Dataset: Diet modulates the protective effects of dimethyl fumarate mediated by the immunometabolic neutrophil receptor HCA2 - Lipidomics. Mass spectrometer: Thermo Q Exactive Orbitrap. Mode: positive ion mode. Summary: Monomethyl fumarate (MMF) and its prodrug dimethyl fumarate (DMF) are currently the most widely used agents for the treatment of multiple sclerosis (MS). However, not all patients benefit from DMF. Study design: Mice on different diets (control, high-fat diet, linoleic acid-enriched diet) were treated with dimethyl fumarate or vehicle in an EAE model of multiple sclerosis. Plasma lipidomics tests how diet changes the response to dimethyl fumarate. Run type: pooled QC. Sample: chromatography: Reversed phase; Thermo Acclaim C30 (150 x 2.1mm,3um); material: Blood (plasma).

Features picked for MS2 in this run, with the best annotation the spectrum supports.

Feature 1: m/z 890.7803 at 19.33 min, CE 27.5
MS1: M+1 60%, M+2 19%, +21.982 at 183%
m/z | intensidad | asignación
577.5228 | 100.0 | C37H69O4+
95.0859 | 91.6 | C7H11+
81.0705 | 75.3 | C6H9+
109.1020 | 49.8 | C8H13+
617.5186 | 43.3 | C39H69O5+
91.9485 | 41.3 | 
69.0704 | 38.6 | C5H9+
91.9543 | 36.4 | 
591.5031 | 35.4 | C37H67O5+
71.0861 | 35.1 | C5H11+
149.1339 | 32.1 | C11H17+
67.0547 | 31.2 | C5H7+
123.1177 | 29.5 | C9H15+
83.0862 | 28.8 | C6H11+
99.0809 | 28.4 | C6H11O+
606.4236 | 25.4 | 
575.5029 | 24.5 | C37H67O4+
97.1016 | 24.0 | C7H13+
450.7343 | 23.1 | 
646.6193 | 22.2 | C42H80NO3+
85.1019 | 22.1 | C6H13+
111.1177 | 21.3 | C8H15+
531.2571 | 20.6 | 
279.2308 | 19.7 | C18H31O2+
121.1025 | 19.1 | C9H13+
501.3362 | 18.5 | 
256.1855 | 18.4 | 
149.1224 | 17.1 | 
Ion formula C55H104NO7+; adduct and structure open.

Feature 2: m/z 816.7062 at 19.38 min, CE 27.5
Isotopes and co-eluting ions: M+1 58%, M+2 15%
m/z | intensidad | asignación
495.4425 | 100.0 | C31H59O4+
95.0859 | 81.1 | C7H11+
81.0702 | 44.5 | C6H9+
109.1016 | 43.6 | C8H13+
57.0704 | 40.9 | C4H9+
71.0859 | 36.2 | C5H11+
203.1804 | 31.6 | C15H23+
85.1014 | 29.1 | C6H13+
123.1173 | 27.0 | C9H15+
257.2121 | 25.2 | C15H29O3+
313.2745 | 24.4 | C19H37O3+
119.0859 | 24.3 | C9H11+
133.1017 | 23.9 | C10H13+
67.0546 | 23.4 | C5H7+
519.4436 | 23.0 | C33H59O4+
183.1751 | 22.9 | C12H23O+
285.2434 | 21.8 | C17H33O3+
184.0743 | 21.4 | 
83.0859 | 21.1 | C6H11+
97.1018 | 19.6 | C7H13+
121.1017 | 18.6 | C9H13+
105.0702 | 17.2 | C8H9+
269.2270 | 16.4 | C20H29+
69.0703 | 16.0 | C5H9+
543.4421 | 15.4 | C35H59O4+
211.2065 | 14.6 | C14H27O+
147.1174 | 14.4 | C11H15+
599.5007 | 13.8 | C39H67O4+
Lipid: TG 48:4 (C51H90O6, [M+NH4]+). Only the total of carbons and double bonds is known.

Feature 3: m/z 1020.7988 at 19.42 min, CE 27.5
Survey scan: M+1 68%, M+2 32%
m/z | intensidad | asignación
81.0701 | 100.0 | C6H9+
95.0859 | 89.6 | C7H11+
91.0546 | 74.2 | C7H7+
119.0859 | 64.6 | C9H11+
93.0702 | 63.6 | C7H9+
133.1017 | 56.5 | C10H13+
131.0858 | 56.2 | C10H11+
109.1016 | 51.2 | C8H13+
79.0545 | 50.9 | C6H7+
105.0703 | 48.0 | C8H9+
121.1014 | 44.9 | C9H13+
107.0858 | 39.3 | C8H11+
117.0703 | 39.2 | C9H9+
143.0864 | 37.4 | C11H11+
145.1018 | 36.7 | C11H13+
171.1176 | 35.4 | C13H15+
310.3117 | 33.3 | C20H40NO+
159.1171 | 31.1 | C12H15+
675.5374 | 30.9 | C45H71O4+
147.1172 | 30.2 | C11H15+
647.5071 | 29.9 | C43H67O4+
337.2749 | 28.8 | C21H37O3+
161.1329 | 27.7 | C12H17+
173.1332 | 22.7 | C13H17+
135.1174 | 22.7 | C10H15+
282.2800 | 19.7 | C18H36NO+
157.1019 | 19.7 | C12H13+
169.1019 | 19.5 | C13H13+
Ion formula C67H106NO6+; adduct and structure open. Likely class: Glycerolipids.

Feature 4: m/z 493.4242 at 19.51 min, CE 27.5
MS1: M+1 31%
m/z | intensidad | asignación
95.0858 | 100.0 | C7H11+
81.0702 | 61.9 | C6H9+
109.1016 | 61.4 | C8H13+
57.0704 | 59.8 | C4H9+
493.4260 | 58.4 | C31H57O4+ precursor
71.0858 | 56.9 | C5H11+
83.0858 | 53.3 | C6H11+
69.0702 | 39.3 | C5H9+
97.1015 | 38.5 | C7H13+
85.1014 | 34.6 | C6H13+
183.1750 | 33.1 | C12H23O+
121.1015 | 31.2 | C9H13+
67.0546 | 31.1 | C5H7+
135.1172 | 28.2 | C10H15+
123.1172 | 19.8 | C9H15+
55.0548 | 16.7 | C4H7+
237.2218 | 12.3 | C16H29O+
137.1325 | 11.7 | C10H17+
111.1172 | 11.1 | C8H15+
149.1325 | 10.9 | C11H17+
93.0702 | 9.3 | C7H9+
107.0860 | 7.6 | C8H11+
219.2123 | 6.5 | C16H27+
155.1435 | 6.4 | C10H19O+
79.0545 | 6.3 | C6H7+
91.9548 | 4.6 | 
71.0494 | 4.4 | C4H7O+
91.9490 | 4.3 | 
Ion formula C31H57O4+; adduct and structure open.

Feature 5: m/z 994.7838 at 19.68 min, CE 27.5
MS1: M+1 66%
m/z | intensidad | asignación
926.7307 | 100.0 | C60H96NO6+
649.5205 | 86.4 | C43H69O4+
91.0546 | 75.3 | C7H7+
81.0701 | 67.8 | C6H9+
95.0859 | 64.9 | C7H11+
93.0701 | 57.0 | C7H9+
121.1015 | 49.7 | C9H13+
119.0860 | 47.2 | C9H11+
131.0858 | 44.8 | C10H11+
105.0702 | 42.3 | C8H9+
79.0545 | 40.4 | C6H7+
135.1173 | 38.3 | C10H15+
109.1018 | 37.8 | C8H13+
107.0862 | 35.5 | C8H11+
91.9517 | 35.3 | 
145.1017 | 34.4 | C11H13+
117.0701 | 34.1 | C9H9+
83.0858 | 32.3 | C6H11+
133.1017 | 30.1 | C10H13+
69.0702 | 25.6 | C5H9+
339.2875 | 21.2 | C21H39O3+
147.1176 | 18.6 | C11H15+
143.0862 | 18.4 | C11H11+
157.1018 | 17.8 | C12H13+
129.0704 | 16.3 | C10H9+
159.1173 | 16.0 | C12H15+
185.1336 | 15.7 | C14H17+
265.2536 | 15.5 | C18H33O+
Ion formula C65H104NO6+; adduct and structure open.

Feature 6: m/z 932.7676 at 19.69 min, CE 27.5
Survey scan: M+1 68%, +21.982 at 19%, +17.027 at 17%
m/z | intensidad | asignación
95.0859 | 100.0 | C7H11+
81.0702 | 83.2 | C6H9+
587.5056 | 78.2 | C38H67O4+
67.0546 | 67.0 | C5H7+
121.1015 | 58.4 | C9H13+
93.0703 | 49.9 | C7H9+
109.1015 | 49.3 | C8H13+
135.1174 | 47.0 | C10H15+
91.0546 | 43.4 | C7H7+
133.1017 | 39.1 | C10H13+
83.0858 | 36.7 | C6H11+
119.0860 | 35.1 | C9H11+
79.0544 | 34.9 | C6H7+
69.0702 | 33.5 | C5H9+
107.0859 | 33.3 | C8H11+
105.0703 | 32.9 | C8H9+
325.2760 | 29.2 | C20H37O3+
123.1170 | 28.7 | C9H15+
203.1810 | 27.3 | C15H23+
131.0857 | 26.5 | C10H11+
337.2745 | 25.5 | C21H37O3+
97.1016 | 22.2 | C7H13+
147.1175 | 21.5 | C11H15+
611.5034 | 21.3 | C40H67O4+
91.9500 | 20.8 | 
161.1332 | 20.3 | C12H17+
149.1332 | 19.9 | C11H17+
159.1179 | 18.4 | C12H15+
[M+NH4]+ of TG 57:9, C60H98O6 (rule-based lipid annotation). Sum composition; the individual chains are not resolved.

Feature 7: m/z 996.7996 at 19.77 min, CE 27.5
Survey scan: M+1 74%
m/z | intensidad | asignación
81.0701 | 100.0 | C6H9+
95.0858 | 90.7 | C7H11+
119.0859 | 89.7 | C9H11+
91.0545 | 87.1 | C7H7+
93.0702 | 75.6 | C7H9+
105.0702 | 65.7 | C8H9+
121.1016 | 62.0 | C9H13+
133.1017 | 61.5 | C10H13+
79.0545 | 59.1 | C6H7+
131.0860 | 58.4 | C10H11+
109.1016 | 49.5 | C8H13+
203.1797 | 49.2 | C15H23+
107.0861 | 48.0 | C8H11+
651.5355 | 46.4 | C43H71O4+
135.1174 | 44.6 | C10H15+
117.0702 | 39.1 | C9H9+
145.1018 | 36.3 | C11H13+
147.1169 | 33.7 | C11H15+
161.1326 | 30.4 | C12H17+
69.0702 | 30.4 | C5H9+
171.1175 | 26.5 | C13H15+
157.1007 | 25.7 | C12H13+
83.0858 | 24.8 | C6H11+
123.1173 | 24.8 | C9H15+
159.1174 | 22.3 | C12H15+
143.0860 | 21.7 | C11H11+
185.1328 | 20.5 | C14H17+
389.3070 | 20.1 | C25H41O3+
Best ion formula, uncertain: C65H106NO6+.

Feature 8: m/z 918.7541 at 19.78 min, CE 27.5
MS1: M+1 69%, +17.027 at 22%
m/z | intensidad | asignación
850.6986 | 100.0 | C54H92NO6+
95.0858 | 98.1 | C7H11+
91.9531 | 79.1 | 
81.0702 | 70.8 | C6H9+
93.0706 | 68.1 | C7H9+
67.0549 | 53.4 | C5H7+
121.1020 | 53.4 | C9H13+
97.1018 | 51.2 | C7H13+
619.5308 | 49.6 | C39H71O5+
109.1019 | 44.2 | C8H13+
119.0865 | 43.2 | C9H11+
83.0860 | 41.3 | C6H11+
91.0547 | 39.9 | C7H7+
69.0705 | 36.0 | C5H9+
135.1177 | 34.7 | C10H15+
603.5370 | 31.5 | C39H71O4+
79.0547 | 30.4 | C6H7+
601.5261 | 28.4 | 
137.1334 | 26.5 | C10H17+
575.5082 | 25.7 | 
573.4895 | 25.2 | C37H65O4+
339.2915 | 24.6 | C21H39O3+
605.5566 | 24.2 | 
149.1332 | 23.8 | C11H17+
133.1021 | 22.5 | C10H13+
105.0709 | 22.1 | C8H9+
163.1491 | 21.3 | C12H19+
111.1179 | 21.0 | C8H15+
Ion formula C59H100NO6+; adduct and structure open.

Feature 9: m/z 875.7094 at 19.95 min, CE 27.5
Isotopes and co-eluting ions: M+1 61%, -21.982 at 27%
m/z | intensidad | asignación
875.7130 | 100.0 | C55H96NaO6+ precursor
597.4902 | 21.4 | 
595.4731 | 16.4 | 
619.4696 | 15.1 | C39H64NaO4+
575.5031 | 10.3 | 
573.4877 | 9.4 | 
81.0702 | 8.8 | C6H9+
95.0859 | 8.5 | C7H11+
67.0547 | 4.6 | C5H7+
621.4850 | 3.6 | 
109.1020 | 3.6 | C8H13+
121.1021 | 3.5 | C9H13+
135.1173 | 3.5 | C10H15+
93.0703 | 3.5 | C7H9+
83.0860 | 3.1 | C6H11+
599.5054 | 3.0 | 
123.1174 | 3.0 | C9H15+
107.0862 | 2.7 | C8H11+
69.0703 | 2.7 | C5H9+
593.4607 | 2.6 | 
301.2154 | 2.5 | 
91.9538 | 2.4 | 
91.9482 | 2.4 | 
239.2388 | 2.3 | C16H31O+
71.0859 | 2.3 | C5H11+
149.1331 | 1.8 | C11H17+
79.0547 | 1.7 | C6H7+
85.1015 | 1.7 | C6H13+
Likely formula C55H96O6 ([M+Na]+, ion C55H96NaO6+).

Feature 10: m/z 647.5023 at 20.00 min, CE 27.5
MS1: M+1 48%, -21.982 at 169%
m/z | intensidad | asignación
81.0702 | 100.0 | C6H9+
95.0859 | 85.7 | C7H11+
67.0546 | 83.6 | C5H7+
93.0702 | 70.3 | C7H9+
91.0545 | 64.5 | C7H7+
119.0859 | 48.0 | C9H11+
105.0702 | 47.2 | C8H9+
79.0545 | 44.6 | C6H7+
133.1017 | 39.6 | C10H13+
109.1015 | 37.6 | C8H13+
107.0858 | 35.9 | C8H11+
121.1016 | 33.3 | C9H13+
131.0859 | 31.7 | C10H11+
69.0701 | 29.2 | C5H9+
117.0701 | 23.6 | C9H9+
147.1172 | 23.4 | C11H15+
647.5083 | 23.4 | C41H68NaO4+ precursor
123.1172 | 23.4 | C9H15+
145.1016 | 19.6 | C11H13+
135.1169 | 19.1 | C10H15+
83.0857 | 17.0 | C6H11+
91.9484 | 16.9 | 
159.1175 | 16.1 | C12H15+
161.1332 | 14.2 | C12H17+
91.9550 | 13.4 | 
55.0547 | 12.6 | C4H7+
97.1014 | 12.5 | C7H13+
171.1174 | 12.5 | C13H15+
Ion formula C41H68NaO4+; adduct and structure open. This ion alone may not settle the call.

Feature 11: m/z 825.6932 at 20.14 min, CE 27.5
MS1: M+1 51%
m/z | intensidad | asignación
825.6970 | 100.0 | C51H94NaO6+ precursor
543.4406 | 25.5 | 
521.4581 | 24.5 | 
95.0859 | 10.0 | C7H11+
603.5358 | 8.5 | 
625.5198 | 8.4 | C39H70NaO4+
597.4885 | 7.0 | C37H66NaO4+
571.4681 | 6.3 | C35H64NaO4+
109.1015 | 6.0 | C8H13+
83.0858 | 6.0 | C6H11+
81.0703 | 5.7 | C6H9+
575.5021 | 5.5 | 
549.4908 | 5.4 | 
265.2531 | 5.1 | 
97.1014 | 5.0 | C7H13+
135.1172 | 4.3 | C10H15+
67.0546 | 3.9 | C5H7+
91.9529 | 3.9 | 
121.1016 | 3.6 | C9H13+
69.0702 | 3.5 | C5H9+
183.1759 | 3.3 | C12H23O+
123.1173 | 2.7 | C9H15+
111.1175 | 2.6 | C8H15+
71.0860 | 2.3 | C5H11+
211.2075 | 2.1 | C14H27O+
85.1016 | 1.9 | C6H13+
247.2431 | 1.5 | C18H31+
137.1335 | 1.3 | C10H17+
Likely formula C51H94O6 ([M+Na]+, ion C51H94NaO6+).

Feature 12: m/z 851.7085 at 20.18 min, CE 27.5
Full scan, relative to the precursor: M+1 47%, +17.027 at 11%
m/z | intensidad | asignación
851.7123 | 100.0 | C53H96NaO6+ precursor
597.4868 | 31.0 | 
575.5054 | 26.0 | 
569.4575 | 18.6 | 
547.4718 | 15.3 | 
95.0858 | 7.6 | C7H11+
83.0860 | 7.1 | C6H11+
81.0704 | 6.7 | C6H9+
135.1180 | 6.0 | C10H15+
121.1019 | 5.9 | C9H13+
69.0703 | 5.8 | C5H9+
109.1019 | 5.6 | C8H13+
237.2228 | 5.5 | C16H29O+
97.1019 | 5.3 | C7H13+
91.9541 | 4.6 | 
67.0545 | 3.9 | C5H7+
123.1176 | 3.7 | C9H15+
111.1176 | 3.6 | C8H15+
74.0967 | 3.1 | 
575.5919 | 2.9 | 
149.1340 | 2.8 | C11H17+
91.9482 | 2.6 | 
219.2115 | 2.3 | C16H27+
60.0450 | 2.0 | 
93.0703 | 1.9 | C7H9+
451.4463 | 1.8 | 
237.9402 | 1.8 | 
91.0828 | 1.8 | 
Likely formula C53H96O6 ([M+Na]+, ion C53H96NaO6+).

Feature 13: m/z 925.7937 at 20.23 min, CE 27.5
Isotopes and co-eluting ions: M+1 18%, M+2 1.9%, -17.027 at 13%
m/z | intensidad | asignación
81.0701 | 100.0 | C6H9+
95.0858 | 95.4 | C7H11+
67.0546 | 76.2 | C5H7+
603.5264 | 67.6 | 
109.1015 | 54.0 | C8H13+
121.1015 | 50.9 | C9H13+
604.5317 | 49.3 | C38H70NO4+
119.0858 | 45.5 | C9H11+
69.0701 | 43.4 | C5H9+
83.0857 | 43.3 | C6H11+
93.0702 | 41.0 | C7H9+
135.1171 | 36.9 | C10H15+
91.0545 | 36.4 | C7H7+
602.5242 | 35.6 | 
96.0891 | 34.3 | 
105.0702 | 32.6 | C8H9+
203.1803 | 31.7 | C15H23+
133.1016 | 31.5 | C10H13+
339.2868 | 30.3 | 
82.0734 | 30.0 | 
204.1834 | 29.5 | 
97.1015 | 29.5 | C7H13+
107.0858 | 28.8 | C8H11+
79.0545 | 28.5 | C6H7+
340.2936 | 27.5 | 
123.1170 | 25.7 | C9H15+
147.1172 | 24.0 | C11H15+
110.1051 | 23.6 | 
Ion formula C58H105N2O6+; adduct and structure open. This ion alone may not settle the call.

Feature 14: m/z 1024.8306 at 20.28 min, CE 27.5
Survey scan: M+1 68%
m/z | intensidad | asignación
81.0702 | 100.0 | 
95.0858 | 80.7 | C7H11+
91.0545 | 62.2 | C7H7+
184.0739 | 60.7 | 
93.0701 | 56.6 | C7H9+
131.0859 | 53.8 | C10H11+
79.0544 | 46.3 | 
107.0858 | 45.7 | C8H11+
121.1016 | 45.6 | C9H13+
119.0860 | 44.8 | C9H11+
133.1012 | 44.6 | C10H13+
109.1015 | 42.7 | C8H13+
105.0703 | 41.8 | C8H9+
117.0703 | 39.7 | C9H9+
91.9527 | 39.2 | 
145.1016 | 32.0 | C11H13+
677.5490 | 26.0 | C45H73O4+
135.1174 | 25.9 | C10H15+
171.1173 | 25.4 | C13H15+
161.1331 | 25.0 | C12H17+
649.5179 | 24.7 | C43H69O4+
203.1804 | 22.9 | C15H23+
337.2746 | 22.0 | 
159.1174 | 22.0 | C12H15+
83.0856 | 20.3 | 
147.1171 | 18.4 | C11H15+
173.1333 | 17.9 | C13H17+
129.0702 | 17.2 | C10H9+
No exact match. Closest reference: TG 58:8 ([M+NH4]+ 948.8015), shifted by +76.0313 (+C6H4). (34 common, 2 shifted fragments) So [M+NH4]+ of C67H106O6. The link is tentative.

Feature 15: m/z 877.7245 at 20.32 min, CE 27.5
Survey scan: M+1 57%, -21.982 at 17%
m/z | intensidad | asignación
877.7282 | 100.0 | C55H98NaO6+ precursor
597.4867 | 18.8 | 
575.5051 | 14.7 | 
623.5024 | 11.3 | 
595.4714 | 8.8 | 
81.0701 | 8.6 | C6H9+
601.5195 | 8.6 | 
573.4899 | 8.0 | 
95.0856 | 8.0 | C7H11+
621.4875 | 6.4 | C39H66NaO4+
91.9511 | 5.7 | 
109.1018 | 4.6 | C8H13+
83.0859 | 4.2 | C6H11+
135.1178 | 3.6 | C10H15+
121.1020 | 3.5 | C9H13+
67.0546 | 3.3 | C5H7+
123.1174 | 3.3 | C9H15+
69.0702 | 2.9 | C5H9+
599.5012 | 2.9 | 
263.2389 | 2.6 | C18H31O+
97.1018 | 2.4 | C7H13+
107.0862 | 2.4 | C8H11+
71.0859 | 1.9 | C5H11+
137.1328 | 1.8 | C10H17+
576.7925 | 1.6 | 
149.1337 | 1.6 | C11H17+
93.0706 | 1.4 | C7H9+
265.2541 | 1.4 | C18H33O+
Likely formula C55H98O6 ([M+Na]+, ion C55H98NaO6+).

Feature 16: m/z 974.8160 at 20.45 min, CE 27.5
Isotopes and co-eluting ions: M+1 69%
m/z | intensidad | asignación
81.0702 | 100.0 | C6H9+
95.0858 | 98.1 | C7H11+
121.1016 | 63.3 | C9H13+
93.0701 | 61.5 | C7H9+
135.1172 | 52.4 | C10H15+
133.1015 | 49.3 | C10H13+
109.1015 | 48.7 | C8H13+
91.0545 | 46.7 | C7H7+
203.1798 | 46.2 | C15H23+
105.0701 | 45.2 | C8H9+
69.0702 | 45.0 | C5H9+
91.9528 | 44.9 | 
119.0859 | 44.7 | C9H11+
339.2912 | 41.1 | C21H39O3+
653.5552 | 40.2 | C43H73O4+
79.0544 | 39.4 | C6H7+
107.0857 | 36.6 | C8H11+
83.0857 | 35.4 | C6H11+
97.1014 | 32.5 | C7H13+
131.0857 | 29.5 | C10H11+
145.1013 | 28.1 | C11H13+
117.0705 | 25.3 | C9H9+
627.5367 | 23.1 | C41H71O4+
161.1333 | 21.3 | C12H17+
123.1175 | 21.1 | C9H15+
147.1175 | 20.9 | C11H15+
157.1024 | 19.5 | C12H13+
171.1181 | 19.1 | C13H15+
Best ion formula, uncertain: C63H108NO6+.

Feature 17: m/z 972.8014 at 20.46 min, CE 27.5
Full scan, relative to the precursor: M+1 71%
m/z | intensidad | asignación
904.7472 | 100.0 | C58H98NO6+
95.0858 | 86.9 | C7H11+
119.0859 | 81.8 | C9H11+
91.0545 | 75.7 | C7H7+
81.0701 | 74.6 | C6H9+
203.1801 | 68.8 | C15H23+
341.3057 | 58.7 | C21H41O3+
93.0701 | 55.8 | C7H9+
133.1017 | 55.5 | C10H13+
105.0702 | 48.1 | C8H9+
121.1014 | 46.9 | C9H13+
109.1016 | 44.6 | C8H13+
79.0545 | 44.5 | C6H7+
131.0860 | 43.6 | C10H11+
117.0702 | 39.2 | C9H9+
651.5342 | 34.5 | C43H71O4+
107.0859 | 33.0 | C8H11+
71.0857 | 32.2 | C5H11+
147.1172 | 29.9 | C11H15+
145.1013 | 27.0 | C11H13+
69.0702 | 25.8 | C5H9+
85.1014 | 25.4 | C6H13+
161.1332 | 25.3 | C12H17+
83.0857 | 25.2 | C6H11+
91.9525 | 24.9 | 
171.1168 | 24.9 | C13H15+
627.5369 | 24.4 | C41H71O4+
135.1172 | 24.2 | C10H15+
Ion formula C63H106NO6+; adduct and structure open.

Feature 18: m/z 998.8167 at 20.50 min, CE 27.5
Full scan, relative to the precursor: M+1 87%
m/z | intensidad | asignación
651.5364 | 100.0 | C43H71O4+
95.0858 | 90.3 | C7H11+
81.0701 | 87.8 | C6H9+
93.0703 | 70.5 | C7H9+
91.9517 | 65.1 | 
930.7687 | 61.5 | C64H100NO3+
119.0860 | 58.5 | C9H11+
109.1017 | 57.2 | C8H13+
121.1018 | 55.5 | C9H13+
131.0864 | 47.5 | C10H11+
91.0544 | 46.9 | C7H7+
79.0544 | 43.9 | C6H7+
69.0702 | 41.3 | C5H9+
105.0704 | 40.3 | C8H9+
133.1016 | 37.2 | C10H13+
97.1016 | 34.7 | C7H13+
107.0861 | 34.3 | C8H11+
129.0699 | 34.0 | C10H9+
117.0702 | 31.2 | C9H9+
135.1172 | 31.2 | C10H15+
145.1014 | 29.1 | C11H13+
295.2403 | 27.1 | 
83.0857 | 26.6 | C6H11+
149.1325 | 25.3 | C11H17+
147.1173 | 23.8 | C11H15+
184.0741 | 21.8 | 
161.1335 | 19.1 | C12H17+
123.1171 | 19.0 | C9H15+
Ion formula C65H108NO6+; adduct and structure open.

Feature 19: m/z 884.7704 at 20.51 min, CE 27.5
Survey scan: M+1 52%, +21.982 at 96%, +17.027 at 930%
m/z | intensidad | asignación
95.0859 | 100.0 | C7H11+
81.0702 | 96.6 | C6H9+
109.1013 | 59.7 | C8H13+
83.0858 | 59.1 | C6H11+
121.1016 | 55.4 | C9H13+
91.9511 | 54.1 | 
67.0546 | 51.3 | C5H7+
264.2687 | 49.8 | C18H34N+
563.5047 | 48.9 | C36H67O4+
97.1017 | 47.5 | C7H13+
577.5196 | 44.0 | C37H69O4+
71.0858 | 39.4 | C5H11+
123.1174 | 38.6 | C9H15+
69.0701 | 35.2 | C5H9+
135.1173 | 34.8 | C10H15+
107.0860 | 29.7 | C8H11+
203.1790 | 28.1 | C15H23+
93.0702 | 27.9 | C7H9+
85.1013 | 25.8 | C6H13+
313.2719 | 24.1 | 
587.5091 | 23.9 | C38H67O4+
339.2897 | 22.9 | C21H39O3+
105.0701 | 22.2 | C8H9+
119.0858 | 20.8 | C9H11+
133.1015 | 20.6 | C10H13+
137.1327 | 19.6 | C10H17+
537.4860 | 19.3 | C34H65O4+
265.2544 | 17.5 | C18H33O+
Ion formula C56H102NO6+; adduct and structure open.

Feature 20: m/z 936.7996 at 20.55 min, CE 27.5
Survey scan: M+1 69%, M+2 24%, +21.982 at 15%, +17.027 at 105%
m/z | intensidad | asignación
95.0858 | 100.0 | C7H11+
81.0701 | 87.5 | C6H9+
121.1015 | 64.1 | C9H13+
589.5195 | 63.9 | C38H69O4+
339.2902 | 61.1 | C21H39O3+
67.0545 | 58.6 | C5H7+
93.0701 | 56.1 | C7H9+
109.1016 | 56.1 | C8H13+
135.1172 | 53.2 | C10H15+
97.1014 | 51.3 | C7H13+
83.0857 | 50.9 | C6H11+
69.0702 | 46.3 | C5H9+
107.0858 | 40.5 | C8H11+
79.0544 | 33.9 | C6H7+
133.1014 | 31.0 | C10H13+
119.0856 | 30.2 | C9H11+
105.0702 | 28.3 | C8H9+
615.5339 | 27.0 | C40H71O4+
91.0543 | 26.5 | C7H7+
123.1168 | 26.2 | C9H15+
149.1333 | 25.3 | C11H17+
131.0856 | 24.4 | C10H11+
117.0704 | 21.3 | C9H9+
71.0859 | 21.0 | C5H11+
145.1014 | 20.9 | C11H13+
203.1802 | 20.0 | C15H23+
91.9508 | 19.1 | 
591.5325 | 18.3 | C38H71O4+
Best ion formula, uncertain: C60H106NO6+.

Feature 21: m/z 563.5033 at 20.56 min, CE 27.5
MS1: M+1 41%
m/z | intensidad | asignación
95.0859 | 100.0 | C7H11+
57.0704 | 87.1 | C4H9+
69.0702 | 78.9 | C5H9+
83.0858 | 78.4 | C6H11+
71.0858 | 77.4 | C5H11+
81.0701 | 76.3 | C6H9+
563.5038 | 75.3 | C36H67O4+ precursor
109.1016 | 61.0 | C8H13+
97.1015 | 55.0 | C7H13+
85.1016 | 48.9 | C6H13+
67.0545 | 44.1 | C5H7+
135.1172 | 32.9 | C10H15+
121.1015 | 29.3 | C9H13+
123.1171 | 26.2 | C9H15+
111.1173 | 21.2 | C8H15+
91.9527 | 20.7 | 
55.0547 | 16.8 | C4H7+
137.1328 | 16.0 | C10H17+
149.1333 | 13.6 | C11H17+
93.0703 | 10.7 | C7H9+
125.1326 | 10.6 | C9H17+
107.0859 | 10.4 | C8H11+
225.2236 | 8.4 | C15H29O+
57.0340 | 7.6 | C3H5O+
265.2539 | 7.5 | C18H33O+
79.0542 | 6.7 | C6H7+
233.2266 | 6.6 | C17H29+
99.1172 | 5.7 | C7H15+
Ion formula C36H67O4+; adduct and structure open. Likely class: Glycerolipids.

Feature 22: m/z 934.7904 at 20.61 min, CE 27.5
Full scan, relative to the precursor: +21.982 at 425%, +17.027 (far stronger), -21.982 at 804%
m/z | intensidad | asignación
264.2691 | 100.0 | 
81.0700 | 94.8 | C6H9+
95.0859 | 94.1 | C7H11+
67.0545 | 55.8 | C5H7+
315.2686 | 51.7 | 
91.9539 | 51.1 | 
934.7863 | 46.8 | C58H105NNaO6+ precursor
135.1174 | 42.0 | C10H15+
109.1014 | 39.9 | C8H13+
83.0857 | 37.8 | C6H11+
262.2539 | 36.8 | C18H32N+
97.1016 | 35.2 | C7H13+
91.9478 | 34.3 | 
203.1799 | 32.3 | C15H23+
121.1015 | 29.0 | C9H13+
93.0702 | 28.9 | C7H9+
69.0702 | 28.6 | C5H9+
316.2728 | 28.6 | 
107.0858 | 27.1 | C8H11+
133.1015 | 27.0 | C10H13+
123.1173 | 26.7 | C9H15+
339.2898 | 25.6 | 
175.1482 | 25.4 | C13H19+
313.2515 | 23.1 | 
341.2850 | 21.8 | 
201.1653 | 21.7 | C15H21+
137.1322 | 21.6 | C10H17+
147.1178 | 21.3 | C11H15+
Ion formula C58H105NNaO6+; adduct and structure open. This ion alone may not settle the call.
